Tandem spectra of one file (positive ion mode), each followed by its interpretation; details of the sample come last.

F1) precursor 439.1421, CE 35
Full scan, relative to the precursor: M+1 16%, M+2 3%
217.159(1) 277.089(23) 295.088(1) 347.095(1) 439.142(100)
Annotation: Likely formula C15H28O13 ([M+Na]+, ion C15H28NaO13+). Likely class: Glycerolipids. This ion alone may not settle the call. Confidence 0.92. Retention time: 775 s.
Assigned peaks: 439.142: C15H28NaO13+ (precursor); 277.089: C9H18NaO8+ (C6H10O5 lost)

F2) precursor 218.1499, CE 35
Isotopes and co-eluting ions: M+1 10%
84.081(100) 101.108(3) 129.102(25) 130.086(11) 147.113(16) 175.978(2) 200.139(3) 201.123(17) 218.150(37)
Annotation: The ion is C9H20N3O3+. Likely class: Carboxylic acids and derivatives. Confidence 1.00. Retention time: 761 s.
Assigned peaks: 218.150: C9H20N3O3+ (precursor); 201.123: C9H17N2O3+ (NH3 lost); 147.113: C6H15N2O2+ (C3H5NO lost); 130.086: C6H12NO2+ (C3H8N2O lost); 129.102: C6H13N2O+ (C3H7NO2 lost); 84.081: C5H10N+ (C4H10N2O3 lost)

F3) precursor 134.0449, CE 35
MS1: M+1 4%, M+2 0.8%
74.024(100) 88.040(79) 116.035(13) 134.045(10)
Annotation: [M+H]+ of C4H7NO4: Aspartic acid, NC(CC(=O)O)C(=O)O. Likely class: Carboxylic acids and derivatives. Confidence 0.97. Retention time: 771 s.
Assigned peaks: 134.045: C4H8NO4+ (precursor); 116.035: C4H6NO3+ (H2O lost); 88.040: C3H6NO2+ (CH2O2 lost); 74.024: C2H4NO2+ (C2H4O2 lost)
Ranked candidates for C4H7NO4 [M+H]+: Aspartic acid, NC(CC(=O)O)C(=O)O (97%); other (3%)

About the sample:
Acquired on: Q Exactive
Study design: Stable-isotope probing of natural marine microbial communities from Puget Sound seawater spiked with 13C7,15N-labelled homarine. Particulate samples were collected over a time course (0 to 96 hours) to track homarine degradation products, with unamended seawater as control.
Sample metadata: material: marine particulate matter on filter; treatment: 13C7,15N-labelled homarine; setting: Puget Sound seawater, 8 m depth, summer; dose: 90 nM; time: 24 hours; method: HILIC positive mode DDA; latitude and longitude as deposited: 48.15 N, 123.01 W
Dataset: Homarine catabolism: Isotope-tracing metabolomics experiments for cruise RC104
